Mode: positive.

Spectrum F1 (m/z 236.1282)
- big peaks (30-100%): 236.1282 [C13H18NO3+ precursor]; 177.0912 [C11H13O2+ (C2H5NO lost)]; 146.0727 [C10H10O+•]
- mid-size peaks (10-30%): 204.1020 [C12H14NO2+ (CH4O lost)]; 121.0651 [C8H9O+]
- small peaks (0-10%): 221.1049; 220.0969 [C12H14NO3+ (CH4 lost)]; 202.0870; 194.1179 [C11H16NO2+ (C2H2O lost)]; 190.0863; 162.0913 [C10H12NO+ (C3H6O2 lost)]; 162.0680; 151.0755 [C9H11O2+ (C4H7NO lost)]; 147.0804; 145.0650; 131.0492 [C9H7O+]; 117.0704 [C9H9+]; 91.0548 [C7H7+]
Assignment: Ion C13H18NO3+, likely [M+H]+ of C13H17NO3; structure open. Collision energy 27.5.

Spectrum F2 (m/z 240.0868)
- big peaks (30-100%): 240.0868 [C11H14NO5+ precursor]; 154.0500 [C7H8NO3+ (C4H6O2 lost)]; 87.0447 [C4H7O2+]
- mid-size peaks (10-30%): 222.0762 [C11H12NO4+ (H2O lost)]; 194.0813 [C10H12NO3+ (CH2O2 lost)]; 126.0552 [C6H8NO2+]; 69.0344 [C4H5O+]
- small peaks (0-10%): 212.0924 [C10H14NO4+ (CO lost)]; 179.0704 [C10H11O3+ (CH3NO2 lost)]; 166.0863 [C9H12NO2+ (C2H2O3 lost)]; 162.0549 [C9H8NO2+ (C2H6O3 lost)]; 152.0708 [C8H10NO2+ (C3H4O3 lost)]; 138.0550 [C7H8NO2+]; 135.0681; 134.0598 [C8H8NO+]; 111.0320 [C5H5NO2+•]; 108.0448 [C6H6NO+]; 106.0656
Assignment: Ion C11H14NO5+, likely [M+H]+ of C11H13NO5; structure open. Collision energy 27.5.

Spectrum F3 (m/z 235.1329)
- big peaks (30-100%): 235.1329 [C14H19O3+ precursor]; 217.1225 [C14H17O2+ (H2O lost)]; 199.1119 [C14H15O+ (2 H2O lost)]; 189.1276 [C13H17O+ (CH2O2 lost)]; 175.1120 [C12H15O+ (C2H4O2 lost)]; 171.1170 [C13H15+ (CH2O2 + H2O lost)]; 157.1014 [C12H13+ (C2H6O3 lost)]; 147.1170 [C11H15+ (C3H4O3 lost)]; 121.0651 [C8H9O+]; 119.0859 [C9H11+]; 109.0653 [C7H9O+]; 105.0704 [C8H9+]; 97.0654 [C6H9O+]; 93.0705 [C7H9+]; 91.0548 [C7H7+]; 81.0706 [C6H9+]; 79.0550 [C6H7+]
- mid-size peaks (10-30%): 107.0860 [C8H11+]
Assignment: The ion is C14H19O3+. Collision energy 27.5.

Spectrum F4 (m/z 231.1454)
- big peaks (30-100%): 231.1453 [C9H19N4O3+ precursor]; 172.0969 [C8H14NO3+ (CH5N3 lost)]; 70.0660 [C4H8N+]
- mid-size peaks (10-30%): 214.1187 [C9H16N3O3+ (NH3 lost)]; 172.1087 [C7H14N3O2+ (C2H5NO lost)]; 171.1131 [C8H15N2O2+ (CH4N2O lost)]; 130.0864 [C6H12NO2+]; 116.9862; 115.0870 [C5H11N2O+]; 112.0761 [C6H10NO+]; 98.9760; 88.0399 [C3H6NO2+]; 71.0500 [C4H7O+]; 56.9657
- small peaks (0-10%): 113.0602 [C6H9O2+]; 112.0872 [C5H10N3+]; 98.0606 [C5H8NO+]; 95.0609 [C5H7N2+]
Assignment: Ion C9H19N4O3+, likely [M+H]+ of C9H18N4O3; structure open. Collision energy 27.5.
Possible structures for C9H18N4O3 [M+H]+ (probability): COC(=O)C(CCCN=C(N)N)NC(C)=O: 0.12; none of these: 0.88

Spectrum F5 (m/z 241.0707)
- big peaks (30-100%): 97.0290 [C5H5O2+]; 69.0344 [C4H5O+]
- mid-size peaks (10-30%): 127.0392 [C6H7O3+]; 93.0705 [C7H9+]; 85.0291 [C4H5O2+]; 81.0706 [C6H9+]; 81.0342 [C5H5O+]; 79.0550 [C6H7+]; 67.0551 [C5H7+]
- small peaks (0-10%): 241.0711 [C11H13O6+ precursor]; 117.0701 [C9H9+]; 109.0288 [C6H5O2+]; 105.0703 [C8H9+]; 99.0446 [C5H7O2+]; 95.0499 [C6H7O+]; 91.0549 [C7H7+]; 83.0499 [C5H7O+]; 55.0552 [C4H7+]
Assignment: The ion is C11H13O6+. Collision energy 27.5.

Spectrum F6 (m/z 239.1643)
- big peaks (30-100%): 203.1432 [C14H19O+ (2 H2O lost)]; 191.1432 [C13H19O+ (CH4O2 lost)]; 175.1485 [C13H19+ (CH2O2 + H2O lost)]; 159.1170 [C12H15+ (C2H8O3 lost)]; 133.1012 [C10H13+]; 131.0858 [C10H11+]; 121.1016 [C9H13+]; 119.0859 [C9H11+]; 107.0860 [C8H11+]; 105.0704 [C8H9+]; 95.0862 [C7H11+]; 93.0705 [C7H9+]; 91.0548 [C7H7+]; 81.0707 [C6H9+]
- mid-size peaks (10-30%): 161.1326 [C12H17+ (C2H6O3 lost)]; 147.1171 [C11H15+ (C3H8O3 lost)]; 121.0649 [C8H9O+]; 69.0708 [C5H9+]
Assignment: Ion C14H23O3+, likely [M+H]+ of C14H22O3; structure open. Collision energy 27.5.

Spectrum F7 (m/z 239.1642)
- big peaks (30-100%): 221.1901; 203.1797; 203.1435 [C14H19O+ (2 H2O lost)]; 175.1484 [C13H19+ (CH2O2 + H2O lost)]; 147.1169 [C11H15+ (C3H8O3 lost)]; 137.1327 [C10H17+]; 133.1015 [C10H13+]; 121.1016 [C9H13+]; 119.0859 [C9H11+]; 109.1016 [C8H13+]; 107.0860 [C8H11+]; 105.0704 [C8H9+]; 95.0861 [C7H11+]; 93.0705 [C7H9+]; 91.0547 [C7H7+]; 81.0706 [C6H9+]; 69.0707 [C5H9+]; 55.0552 [C4H7+]
Assignment: Ion C14H23O3+, likely [M+H]+ of C14H22O3; structure open. Collision energy 27.5.

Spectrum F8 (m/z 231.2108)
- big peaks (30-100%): 231.2109 [C17H27+ precursor]; 135.1170 [C10H15+ (C7H12 lost)]; 109.1016 [C8H13+]; 107.0861 [C8H11+]; 95.0861 [C7H11+]; 81.0706 [C6H9+]
- mid-size peaks (10-30%): 189.1639 [C14H21+ (C3H6 lost)]; 175.1484 [C13H19+ (C4H8 lost)]; 161.1326 [C12H17+ (C5H10 lost)]; 149.1327 [C11H17+ (C6H10 lost)]; 147.1168 [C11H15+ (C6H12 lost)]; 123.1171 [C9H15+]; 121.1015 [C9H13+]; 119.0858 [C9H11+]; 105.0704 [C8H9+]; 93.0705 [C7H9+]; 69.0707 [C5H9+]; 67.0551 [C5H7+]
Assignment: The ion is C17H27+. Collision energy 27.5.
Possible structures for C17H28O [M+H-H2O]+ (probability): OC1(C2CCC3CCCCC3C2)C2CCCCC21: 0.11; 8-(cyclohepten-1-yl)spiro[4.5]decan-8-ol, OC1(C2=CCCCCC2)CCC2(CCCC2)CC1: 0.05; di(cycloocten-1-yl)methanol, OC(C1=CCCCCCC1)C1=CCCCCCC1: 0.04; none of these: 0.80

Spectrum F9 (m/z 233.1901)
- big peaks (30-100%): 233.1901 [C16H25O+ precursor]; 215.1797 [C16H23+ (H2O lost)]; 135.1170 [C10H15+ (C6H10O lost)]; 131.0858 [C10H11+]; 121.1015 [C9H13+]; 107.0860 [C8H11+]; 93.0705 [C7H9+]; 91.0549 [C7H7+]; 81.0706 [C6H9+]; 79.0549 [C6H7+]; 67.0551 [C5H7+]
- mid-size peaks (10-30%): 159.1169 [C12H15+ (C4H10O lost)]; 149.1327 [C11H17+ (C5H8O lost)]; 145.1013 [C11H13+ (C5H12O lost)]; 133.1013 [C10H13+]; 119.0859 [C9H11+]; 105.0704 [C8H9+]; 95.0861 [C7H11+]
Assignment: The ion is C16H25O+. Collision energy 27.5.

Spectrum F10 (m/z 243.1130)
- big peaks (30-100%): 243.1131 [C14H15N2O2+ precursor]; 215.1181 [C13H15N2O+ (CO lost)]; 198.0916 [C13H12NO+ (CH3NO lost)]
- mid-size peaks (10-30%): 226.0866 [C14H12NO2+ (NH3 lost)]; 200.0935; 187.1232 [C12H15N2+ (C2O2 lost)]; 172.0996 [C11H12N2+•]; 170.0966 [C12H12N+ (C2H3NO2 lost)]
- small peaks (0-10%): 199.0856; 183.0679 [C12H9NO+•]; 175.0869 [C10H11N2O+ (C4H4O lost)]; 155.0856 [C12H11+ (C2H4N2O2 lost)]; 155.0729 [C11H9N+•]; 154.0652 [C11H8N+ (C3H7NO2 lost)]; 153.0701 [C12H9+ (C2H6N2O2 lost)]; 143.0855 [C11H11+]; 129.0700 [C10H9+]; 128.0623
Assignment: The ion is C14H15N2O2+. Collision energy 27.5.

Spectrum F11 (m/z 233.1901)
- big peaks (30-100%): 233.1901 [C16H25O+ precursor]; 215.1796 [C16H23+ (H2O lost)]; 159.1170 [C12H15+ (C4H10O lost)]; 119.0859 [C9H11+]; 107.0860 [C8H11+]; 95.0861 [C7H11+]
- mid-size peaks (10-30%): 187.1482 [C14H19+ (C2H6O lost)]; 175.1484 [C13H19+ (C3H6O lost)]; 173.1328 [C13H17+ (C3H8O lost)]; 149.1324 [C11H17+ (C5H8O lost)]; 145.1013 [C11H13+ (C5H12O lost)]; 133.1013 [C10H13+]; 131.0857 [C10H11+]; 121.1015 [C9H13+]; 109.1016 [C8H13+]; 105.0703 [C8H9+]; 93.0705 [C7H9+]; 81.0706 [C6H9+]
Assignment: The ion is C16H25O+. Collision energy 27.5.

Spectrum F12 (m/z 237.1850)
- big peaks (30-100%): 237.1849 [C15H25O2+ precursor]; 219.1742 [C15H23O+ (H2O lost)]; 159.1173 [C12H15+ (C3H10O2 lost)]; 151.1119 [C10H15O+ (C5H10O lost)]; 145.1009; 133.1013 [C10H13+]; 121.1015 [C9H13+]; 109.1016 [C8H13+]; 107.0860 [C8H11+]; 105.0704 [C8H9+]; 95.0862 [C7H11+]; 93.0705 [C7H9+]; 83.0499 [C5H7O+]; 81.0706 [C6H9+]; 79.0550 [C6H7+]; 71.0500 [C4H7O+]; 69.0708 [C5H9+]; 55.0551 [C4H7+]
Assignment: The ion is C15H25O2+. Collision energy 27.5.

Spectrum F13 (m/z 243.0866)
- big peaks (30-100%): 181.0497 [C9H9O4+ (C2H6O2 lost)]; 155.0704 [C8H11O3+ (C3H4O3 lost)]; 140.0469 [C7H8O3+•]
- mid-size peaks (10-30%): 225.0753 [C11H13O5+ (H2O lost)]; 207.0653 [C11H11O4+ (2 H2O lost)]; 195.0656 [C10H11O4+ (CH4O2 lost)]; 193.0497 [C10H9O4+ (CH6O2 lost)]; 180.0418 [C9H8O4+•]; 179.0707 [C10H11O3+ (CH2O2 + H2O lost)]; 165.0550 [C9H9O3+ (C2H6O3 lost)]; 137.0598 [C8H9O2+]; 133.0286 [C8H5O2+]; 123.0443 [C7H7O2+]; 109.0654 [C7H9O+]; 107.0496 [C7H7O+]; 95.0497 [C6H7O+]; 91.0549 [C7H7+]
- small peaks (0-10%): 243.0863 [C11H15O6+ precursor]
Assignment: Ion C11H15O6+, likely [M+H]+ of C11H14O6; structure open. Collision energy 27.5.
Possible structures for C11H14O6 [M+H]+ (probability): 2,3-dihydroxy-1-(4-hydroxy-3,5-dimethoxyphenyl)propan-1-one, COc1cc(C(=O)C(O)CO)cc(OC)c1O: 0.48; methyl 2-hydroxy-2-(4-hydroxy-3,5-dimethoxyphenyl)acetate, COC(=O)C(O)c1cc(OC)c(O)c(OC)c1: 0.04; none of these: 0.48

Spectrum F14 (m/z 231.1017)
- big peaks (30-100%): 231.1015 [C14H15O3+ precursor]; 213.0911 [C14H13O2+ (H2O lost)]; 195.0807 [C14H11O+ (2 H2O lost)]; 185.0963 [C13H13O+ (CH2O2 lost)]; 167.0857 [C13H11+ (CH2O2 + H2O lost)]; 157.1013 [C12H13+ (C2H2O3 lost)]; 129.0702 [C10H9+]
- mid-size peaks (10-30%): 203.1067 [C13H15O2+ (CO lost)]; 187.0755 [C12H11O2+ (C2H4O lost)]; 157.0652 [C11H9O+ (C3H6O2 lost)]; 152.0622 [C12H8+•]; 142.0778 [C11H10+•]; 128.0622 [C10H8+•]; 81.0342 [C5H5O+]; 69.0350
- small peaks (0-10%): 185.0603 [C12H9O2+ (C2H6O lost)]; 161.0600 [C10H9O2+ (C4H6O lost)]; 85.0291 [C4H5O2+]
Assignment: The ion is C14H15O3+. Collision energy 27.5.

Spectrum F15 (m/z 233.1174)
- big peaks (30-100%): 233.1174 [C14H17O3+ precursor]; 215.1069 [C14H15O2+ (H2O lost)]; 187.1120 [C13H15O+ (CH2O2 lost)]; 173.0964 [C12H13O+ (C2H4O2 lost)]; 159.1171 [C12H15+ (C2H2O3 lost)]; 145.1014 [C11H13+ (C3H4O3 lost)]; 131.0858 [C10H11+]; 119.0859 [C9H11+]; 117.0702 [C9H9+]; 105.0704 [C8H9+]; 91.0549 [C7H7+]
- mid-size peaks (10-30%): 187.1481; 145.0651 [C10H9O+ (C4H8O2 lost)]; 133.1014 [C10H13+]; 129.0701 [C10H9+]; 93.0705 [C7H9+]; 81.0706 [C6H9+]; 79.0549 [C6H7+]
Assignment: The ion is C14H17O3+. Collision energy 27.5.

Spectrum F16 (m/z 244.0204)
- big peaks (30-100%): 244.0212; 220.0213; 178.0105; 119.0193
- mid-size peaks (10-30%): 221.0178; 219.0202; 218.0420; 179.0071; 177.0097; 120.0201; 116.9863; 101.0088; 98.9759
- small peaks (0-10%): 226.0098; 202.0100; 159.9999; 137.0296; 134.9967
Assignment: Unknown. Collision energy 27.5.

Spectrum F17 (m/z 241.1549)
- big peaks (30-100%): 241.1549 [C12H21N2O3+ precursor]
- mid-size peaks (10-30%): 58.0661 [C3H8N+]
- small peaks (0-10%): 213.1598; 196.0971 [C10H14NO3+ (C2H7N lost)]; 168.1025 [C9H14NO2+ (C3H7NO lost)]; 144.1022 [C7H14NO2+ (C5H7NO lost)]; 128.1073 [C7H14NO+]; 98.0969 [C6H12N+]; 84.0815 [C5H10N+]; 81.0340; 70.0660 [C4H8N+]
Assignment: The ion is C12H21N2O3+. Class: Carboxylic acids and derivatives. Collision energy 27.5.
Possible structures (probability): N,N-dimethyl-prolyl-proline, C[N+]1(C)CCCC1C(=O)N1CCCC1C(=O)O as [M]+: 0.30; CN(C)CCC=CC(=O)N1CCCC1C(=O)O as [M+H]+ (in silico): 0.03; none of these: 0.67

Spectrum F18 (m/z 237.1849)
- big peaks (30-100%): 237.1849 [C15H25O2+ precursor]; 151.1119 [C10H15O+ (C5H10O lost)]; 133.1014 [C10H13+]; 107.0859 [C8H11+]; 105.0704 [C8H9+]; 99.0810 [C6H11O+]; 93.0705 [C7H9+]; 83.0498 [C5H7O+]; 81.0706 [C6H9+]; 71.0499 [C4H7O+]; 55.0552 [C4H7+]
- mid-size peaks (10-30%): 219.1746 [C15H23O+ (H2O lost)]; 127.1120 [C8H15O+]; 121.1015 [C9H13+]; 109.1015 [C8H13+]; 95.0862 [C7H11+]; 79.0550 [C6H7+]; 67.0550 [C5H7+]
Assignment: The ion is C15H25O2+. Collision energy 27.5.

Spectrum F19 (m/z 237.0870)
- big peaks (30-100%): 146.0602 [C9H8NO+ (C2H5NO3 lost)]
- small peaks (0-10%): 237.0874 [C11H13N2O4+ precursor]; 203.0818; 202.0504; 192.0658 [C10H10NO3+ (CH3NO lost)]; 191.0818 [C10H11N2O2+ (CH2O2 lost)]; 174.0554 [C10H8NO2+ (CH5NO2 lost)]; 157.0762 [C10H9N2+ (CH4O4 lost)]; 148.0394 [C8H6NO2+ (C3H7NO2 lost)]; 136.0758 [C8H10NO+]; 132.0449; 130.0655 [C9H8N+]; 128.0498 [C9H6N+]; 120.0448; 118.0655 [C8H8N+]; 94.0658 [C6H8N+]; 74.0245 [C2H4NO2+]
Assignment: Ion C11H13N2O4+, likely [M+H]+ of C11H12N2O4; structure open. Collision energy 27.5.
Possible structures for C11H12N2O4 [M+H]+ (probability): O=C(O)C1CC2(OO)c3ccccc3NC2N1: 0.22; NC(CC12OOC1Nc1ccccc12)C(=O)O: 0.11; Formylkynurenine, NC(CC(=O)c1ccccc1NC=O)C(=O)O: 0.08; O=C(O)C1CC2c3ccccc3N(O)C2(O)N1: 0.07; 2-amino-3-[(3S)-3-hydroperoxyindol-3-yl]propanoic acid, NC(CC1(OO)C=Nc2ccccc21)C(=O)O: 0.06; none of these: 0.46

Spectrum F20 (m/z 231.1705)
- big peaks (30-100%): 72.0816 [C4H10N+]
- mid-size peaks (10-30%): 55.0551 [C4H7+]
- small peaks (0-10%): 231.1701 [C11H23N2O3+ precursor]; 185.1327; 157.1014; 145.1013; 143.0857; 132.1022; 131.0858; 127.0393; 105.0703; 97.0290; 86.0971 [C5H12N+]; 85.0290 [C4H5O2+]; 81.0342 [C5H5O+]; 69.0343 [C4H5O+]
Assignment: Ion C11H23N2O3+, likely [M+H]+ of C11H22N2O3; structure open. Class: Carboxylic acids and derivatives. Collision energy 27.5.
Possible structures for C11H22N2O3 [M+H]+ (probability): Valylleucine, CC(C)CC(NC(=O)C(N)C(C)C)C(=O)O: 0.08; ValylIsoleucine, CCC(C)C(NC(=O)C(N)C(C)C)C(=O)O: 0.05; none of these: 0.87

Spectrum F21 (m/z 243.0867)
- big peaks (30-100%): 181.0498 [C9H9O4+ (C2H6O2 lost)]; 155.0704 [C8H11O3+ (C3H4O3 lost)]; 140.0469 [C7H8O3+•]
- mid-size peaks (10-30%): 225.0752; 207.0656 [C11H11O4+ (2 H2O lost)]; 197.0810 [C10H13O4+ (CH2O2 lost)]; 195.0660 [C10H11O4+ (CH4O2 lost)]; 193.0496 [C10H9O4+ (CH6O2 lost)]; 180.0414 [C9H8O4+•]; 179.0705 [C10H11O3+ (CH2O2 + H2O lost)]; 165.0556 [C9H9O3+ (C2H6O3 lost)]; 137.0598 [C8H9O2+]; 123.0445 [C7H7O2+]; 109.0652 [C7H9O+]; 107.0496 [C7H7O+]; 95.0498 [C6H7O+]; 91.0548 [C7H7+]; 65.0396 [C5H5+]
Assignment: Ion C11H15O6+, likely [M+H]+ of C11H14O6; structure open. Class: Organooxygen compounds. Collision energy 27.5.
Possible structures for C11H14O6 [M+H]+ (probability): 2,3-dihydroxy-1-(4-hydroxy-3,5-dimethoxyphenyl)propan-1-one, COc1cc(C(=O)C(O)CO)cc(OC)c1O: 0.48; methyl 2-hydroxy-2-(4-hydroxy-3,5-dimethoxyphenyl)acetate, COC(=O)C(O)c1cc(OC)c(O)c(OC)c1: 0.04; none of these: 0.48

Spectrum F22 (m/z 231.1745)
- big peaks (30-100%): 231.1746 [C16H23O+ precursor]
- mid-size peaks (10-30%): 213.1639 [C16H21+ (H2O lost)]; 185.1327 [C14H17+ (C2H6O lost)]; 175.1118 [C12H15O+ (C4H8 lost)]; 171.1170 [C13H15+ (C3H8O lost)]; 161.0963 [C11H13O+ (C5H10 lost)]; 157.1015 [C12H13+ (C4H10O lost)]; 145.1013 [C11H13+ (C5H10O lost)]; 143.0858 [C11H11+ (C5H12O lost)]; 133.1016 [C10H13+ (C6H10O lost)]; 131.0858 [C10H11+]; 119.0859 [C9H11+]; 109.1016 [C8H13+]; 107.0861 [C8H11+]; 105.0704 [C8H9+]; 95.0861 [C7H11+]; 93.0705 [C7H9+]; 81.0707 [C6H9+]
Assignment: The ion is C16H23O+. Collision energy 27.5.

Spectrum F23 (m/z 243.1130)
- big peaks (30-100%): 243.1132 [C14H15N2O2+ precursor]; 215.1181 [C13H15N2O+ (CO lost)]; 198.0916 [C13H12NO+ (CH3NO lost)]
- mid-size peaks (10-30%): 226.0865 [C14H12NO2+ (NH3 lost)]; 187.1233 [C12H15N2+ (C2O2 lost)]; 172.0996 [C11H12N2+•]; 170.0967 [C12H12N+ (C2H3NO2 lost)]
- small peaks (0-10%): 228.0895; 200.0931; 199.0851; 183.0679 [C12H9NO+•]; 175.0866 [C10H11N2O+ (C4H4O lost)]; 155.0856 [C12H11+ (C2H4N2O2 lost)]; 155.0731 [C11H9N+•]; 154.0653 [C11H8N+ (C3H7NO2 lost)]; 153.0701 [C12H9+ (C2H6N2O2 lost)]; 128.0622 [C10H8+•]; 53.0394 [C4H5+]
Assignment: The ion is C14H15N2O2+. Collision energy 27.5.

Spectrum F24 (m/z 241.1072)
- big peaks (30-100%): 177.0911 [C11H13O2+ (CH2O2 + H2O lost)]; 117.0703 [C9H9+]
- mid-size peaks (10-30%): 231.0894; 223.0970 [C12H15O4+ (H2O lost)]; 205.0858 [C12H13O3+ (2 H2O lost)]; 195.1010; 163.0758 [C10H11O2+ (C2H6O3 lost)]; 159.0811 [C11H11O+ (CH6O4 lost)]; 147.8112; 135.0806 [C9H11O+]; 131.0860 [C10H11+]; 93.0706 [C7H9+]; 91.0550 [C7H7+]; 81.0344 [C5H5O+]; 79.0549 [C6H7+]; 51.9736
- small peaks (0-10%): 105.0698 [C8H9+]
Assignment: Ion C12H17O5+, likely [M+H]+ of C12H16O5; structure open. Collision energy 27.5.

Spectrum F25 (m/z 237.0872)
- big peaks (30-100%): 192.0656 [C10H10NO3+ (CH3NO lost)]; 174.0551 [C10H8NO2+ (CH5NO2 lost)]; 146.0601 [C9H8NO+ (C2H5NO3 lost)]; 136.0758 [C8H10NO+]; 118.0655 [C8H8N+]; 94.0657 [C6H8N+]
- mid-size peaks (10-30%): 220.0606 [C11H10NO4+ (NH3 lost)]; 202.0500 [C11H8NO3+ (H2O + NH3 lost)]; 164.0706 [C9H10NO2+ (C2H3NO2 lost)]; 150.0552 [C8H8NO2+ (C3H5NO2 lost)]; 132.0446 [C8H6NO+]; 120.0812; 120.0447 [C7H6NO+]; 104.0499 [C7H6N+]; 99.0081 [C4H3O3+]
- small peaks (0-10%): 177.0547; 123.0442; 91.0547 [C7H7+]
Assignment: Putatively Formylkynurenine (C11H12N2O4, [M+H]+): NC(CC(=O)c1ccccc1NC=O)C(=O)O. Compound class: Organooxygen compounds. Collision energy 27.5.

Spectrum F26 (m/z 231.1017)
- big peaks (30-100%): 231.1018 [C14H15O3+ precursor]; 213.0912 [C14H13O2+ (H2O lost)]; 195.0807 [C14H11O+ (2 H2O lost)]; 185.0964 [C13H13O+ (CH2O2 lost)]; 175.0757 [C11H11O2+ (C3H4O lost)]; 167.0858 [C13H11+ (CH2O2 + H2O lost)]; 161.0600 [C10H9O2+ (C4H6O lost)]; 157.1014 [C12H13+ (C2H2O3 lost)]; 129.0701 [C10H9+]
- mid-size peaks (10-30%): 203.1068 [C13H15O2+ (CO lost)]; 202.0628 [C12H10O3+•]; 201.0914 [C13H13O2+ (CH2O lost)]; 187.0757 [C12H11O2+ (C2H4O lost)]; 185.1327; 185.0601 [C12H9O2+ (C2H6O lost)]; 173.0600 [C11H9O2+ (C3H6O lost)]; 157.0650 [C11H9O+ (C3H6O2 lost)]; 55.0187 [C3H3O+]
Assignment: The ion is C14H15O3+. Collision energy 27.5.

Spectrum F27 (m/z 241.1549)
- big peaks (30-100%): 241.1548 [C12H21N2O3+ precursor]
- mid-size peaks (10-30%): 84.0815 [C5H10N+]; 58.0660 [C3H8N+]
- small peaks (0-10%): 196.0970 [C10H14NO3+ (C2H7N lost)]; 169.0438; 168.1021 [C9H14NO2+ (C3H7NO lost)]; 144.1021 [C7H14NO2+ (C5H7NO lost)]; 134.9964; 128.1072 [C7H14NO+]; 116.9862; 98.9759; 98.0969 [C6H12N+]; 85.0291 [C4H5O2+]; 81.0340 [C5H5O+]; 70.0896; 70.0660 [C4H8N+]; 69.0342; 56.9657
Assignment: The ion is C12H21N2O3+. Class: Carboxylic acids and derivatives. Collision energy 27.5.
Possible structures (probability): N,N-dimethyl-prolyl-proline, C[N+]1(C)CCCC1C(=O)N1CCCC1C(=O)O as [M]+: 0.30; CN(C)CCC=CC(=O)N1CCCC1C(=O)O as [M+H]+ (in silico): 0.03; none of these: 0.67

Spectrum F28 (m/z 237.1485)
- big peaks (30-100%): 237.1486 [C14H21O3+ precursor]; 219.1384 [C14H19O2+ (H2O lost)]; 173.1327 [C13H17+ (CH2O2 + H2O lost)]; 163.0757 [C10H11O2+ (C4H10O lost)]; 135.0807 [C9H11O+]; 131.0857 [C10H11+]; 121.0651 [C8H9O+]; 105.0704 [C8H9+]; 93.0705 [C7H9+]; 91.0549 [C7H7+]; 81.0706 [C6H9+]; 79.0550 [C6H7+]; 67.0551 [C5H7+]
- mid-size peaks (10-30%): 201.1275 [C14H17O+ (2 H2O lost)]; 117.0703 [C9H9+]; 107.0861 [C8H11+]; 107.0496 [C7H7O+]; 95.0862 [C7H11+]
Assignment: The ion is C14H21O3+. Collision energy 27.5.

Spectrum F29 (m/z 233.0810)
- big peaks (30-100%): 233.0809 [C13H13O4+ precursor]; 172.0520 [C11H8O2+•]
- mid-size peaks (10-30%): 218.0575 [C12H10O4+•]; 205.0858 [C12H13O3+ (CO lost)]; 200.0470 [C12H8O3+•]; 190.0628 [C11H10O3+•]; 173.0962; 145.1013 [C11H13+ (C2O4 lost)]; 145.0650 [C10H9O+ (C3H4O3 lost)]; 144.0572 [C10H8O+•]; 117.0703 [C9H9+]; 115.0545 [C9H7+]; 105.0704 [C8H9+]; 91.0548 [C7H7+]
- small peaks (0-10%): 187.1120; 159.1169; 131.0858 [C10H11+]; 116.0625 [C9H8+•]
Assignment: The ion is C13H13O4+. Collision energy 27.5.

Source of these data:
Source given for the study: Perilla frutescens
Acquired on: Q Exactive
Dataset: Reference metabolome of Perilla frutescens, several tissues, redundant spectra removed
